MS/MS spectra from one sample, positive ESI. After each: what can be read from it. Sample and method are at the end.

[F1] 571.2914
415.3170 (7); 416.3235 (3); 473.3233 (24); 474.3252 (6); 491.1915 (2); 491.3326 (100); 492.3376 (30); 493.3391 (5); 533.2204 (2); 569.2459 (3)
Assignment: Likely formula C27H48O9S ([M+Na]+, ion C27H48NaO9S+). Estimated probability 0.99. Eluted at 4.3 min.
Ranked candidates for C27H48O9S [M+Na]+: 30% 5beta-scymnol sulfate, CC(CCC(O)C(CO)COS(=O)(=O)O)C1CCC2C3C(O)CC4CC(O)CCC4(C)C3CC(O)C12C | 70% not listed

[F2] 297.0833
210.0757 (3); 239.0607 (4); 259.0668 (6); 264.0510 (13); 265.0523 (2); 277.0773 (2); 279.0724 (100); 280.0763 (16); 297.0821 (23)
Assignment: C14H11F3N2O2, seen as [M+H]+. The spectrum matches Flunixin, Cc1c(Nc2ncccc2C(=O)O)cccc1C(F)(F)F (MSI level 2). (Benzenoids / Benzene and substituted derivatives). Eluted at 4.6 min.

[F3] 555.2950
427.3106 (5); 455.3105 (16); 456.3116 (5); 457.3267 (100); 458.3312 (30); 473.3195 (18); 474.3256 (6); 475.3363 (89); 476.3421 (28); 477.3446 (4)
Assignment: Likely formula C27H48O8S ([M+Na]+, ion C27H48NaO8S+). Class: Steroids and steroid derivatives. Estimated probability 0.95. Eluted at 4.7 min.

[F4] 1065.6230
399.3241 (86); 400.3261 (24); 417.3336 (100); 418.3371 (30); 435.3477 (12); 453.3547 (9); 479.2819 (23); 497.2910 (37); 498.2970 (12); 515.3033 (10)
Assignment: Composition C54H97O16S2+; not identified further. Class: Steroids and steroid derivatives. Estimated probability 1.00. Eluted at 4.8 min.
Ranked candidates for C27H48O8S [2M+H]+: 24% 5b-Cyprinol sulfate, CC(CCCC(CO)COS(=O)(=O)O)C1CCC2C3C(O)CC4CC(O)CCC4(C)C3CC(O)C12C | 7% CC(CCCC(CO)COS(=O)(=O)O)C1CCC2C3C(O)CC4CC(O)CCC4(C)C3C(O)CC12C | 3% CC(CCCC(C)(O)COS(=O)(=O)O)C1CCC2C3C(O)CC4CC(O)CCC4(C)C3CC(O)C12C | 66% not listed

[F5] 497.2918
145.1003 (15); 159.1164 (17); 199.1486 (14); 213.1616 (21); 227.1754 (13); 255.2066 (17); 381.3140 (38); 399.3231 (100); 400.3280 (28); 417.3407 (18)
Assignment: Composition C27H45O6S+; not identified further. Estimated probability 0.99. Eluted at 4.8 min.

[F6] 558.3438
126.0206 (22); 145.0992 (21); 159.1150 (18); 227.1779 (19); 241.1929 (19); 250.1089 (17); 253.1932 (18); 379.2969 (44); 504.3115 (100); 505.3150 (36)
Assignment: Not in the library, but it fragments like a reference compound (CC(CCC(=O)NCCS(=O)(=O)O)C1C(O)CC2C3C(O)CC4CC(O)CCC4(C)C3CCC21C) offset by +42.0470 = +C3H6. So [M+H]+ of C29H51NO7S. Treat the relationship as a lead only. Eluted at 4.9 min.

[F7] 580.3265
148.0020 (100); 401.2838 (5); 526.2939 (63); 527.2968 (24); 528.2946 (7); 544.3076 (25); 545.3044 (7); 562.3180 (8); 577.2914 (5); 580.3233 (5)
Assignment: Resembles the [M+Na]+ spectrum of (((3a,7a,14a)-3,7,14-trihydroxy-24-oxocholan-24-yl)amino)ethanesulfonic acid (CC(CCC(=O)NCCS(=O)(=O)O)C1CCC2(O)C3C(O)CC4CC(O)CCC4(C)C3CCC12C, m/z 538.2809); the precursor differs by +C3H6. Formula C29H51NO7S, [M+Na]+. The scaffold is a hypothesis. Eluted at 4.9 min.

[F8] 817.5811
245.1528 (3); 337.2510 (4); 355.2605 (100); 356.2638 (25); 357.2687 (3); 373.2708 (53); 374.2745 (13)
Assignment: Composition C48H81O10+; not identified further. Estimated probability 1.00. Eluted at 5.0 min.
Ranked candidates for C24H40O5 [2M+H]+: 30% cholic acid, CC(CCC(=O)O)C1CCC2C3C(O)CC4CC(O)CCC4(C)C3CC(O)C12C | 70% not listed

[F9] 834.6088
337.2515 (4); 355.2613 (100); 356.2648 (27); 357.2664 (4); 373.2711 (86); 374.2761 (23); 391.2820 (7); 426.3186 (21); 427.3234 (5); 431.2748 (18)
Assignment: Composition C48H84NO10+; not identified further. Class: Steroids and steroid derivatives. Estimated probability 0.97. Eluted at 5.0 min.

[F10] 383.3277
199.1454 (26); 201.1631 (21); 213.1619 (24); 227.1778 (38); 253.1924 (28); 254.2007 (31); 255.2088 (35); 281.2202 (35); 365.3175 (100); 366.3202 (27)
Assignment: Composition C27H43O+; not identified further. Class: Steroids and steroid derivatives. May be an in-source fragment. Estimated probability 1.00. Eluted at 5.3 min.

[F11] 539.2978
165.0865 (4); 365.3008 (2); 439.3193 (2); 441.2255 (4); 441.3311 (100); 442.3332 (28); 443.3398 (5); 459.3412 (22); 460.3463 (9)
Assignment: Likely formula C27H48O7S ([M+Na]+, ion C27H48NaO7S+). Class: Steroids and steroid derivatives. Estimated probability 0.99. Eluted at 5.3 min.

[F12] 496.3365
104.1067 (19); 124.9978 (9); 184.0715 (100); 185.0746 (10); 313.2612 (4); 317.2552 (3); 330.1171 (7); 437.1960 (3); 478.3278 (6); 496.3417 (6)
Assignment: Level 3: LPC 16:0 | C24H50NO7P | [M+H]+. Eluted at 5.9 min.

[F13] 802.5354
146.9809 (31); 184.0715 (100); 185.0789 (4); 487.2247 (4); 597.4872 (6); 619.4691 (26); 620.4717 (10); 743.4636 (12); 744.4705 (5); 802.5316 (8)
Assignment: Composition C44H78NNaO8P+; not identified further. Class: Glycerophospholipids. Estimated probability 0.94. Eluted at 6.8 min.

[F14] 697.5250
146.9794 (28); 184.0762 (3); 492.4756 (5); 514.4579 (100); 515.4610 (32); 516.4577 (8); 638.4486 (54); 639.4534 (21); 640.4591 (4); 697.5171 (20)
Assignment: Likely formula C37H75N2O6P ([M+Na]+, ion C37H75N2NaO6P+). Class: Sphingolipids. Estimated probability 0.98. Eluted at 7.9 min.

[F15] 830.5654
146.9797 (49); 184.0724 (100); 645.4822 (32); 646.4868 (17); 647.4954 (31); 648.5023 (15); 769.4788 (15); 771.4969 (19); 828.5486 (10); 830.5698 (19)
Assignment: Composition C46H82NNaO8P+; not identified further. Class: Glycerophospholipids. Estimated probability 0.94. Eluted at 8.3 min.

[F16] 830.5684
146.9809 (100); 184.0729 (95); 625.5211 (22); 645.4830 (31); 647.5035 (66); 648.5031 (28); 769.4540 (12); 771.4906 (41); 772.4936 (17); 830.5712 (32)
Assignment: Composition C46H82NNaO8P+; not identified further. Class: Glycerophospholipids. Estimated probability 0.94. Eluted at 8.8 min.

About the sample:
Source given for the study: animalia
Acquired on: maXis
Preparation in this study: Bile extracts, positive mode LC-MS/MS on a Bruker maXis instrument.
Method: positive mode LC-MS/MS, maXis
Material: bile
Title: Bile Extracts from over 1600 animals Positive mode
Tags: Bile Acids, Animals, Bile Salts
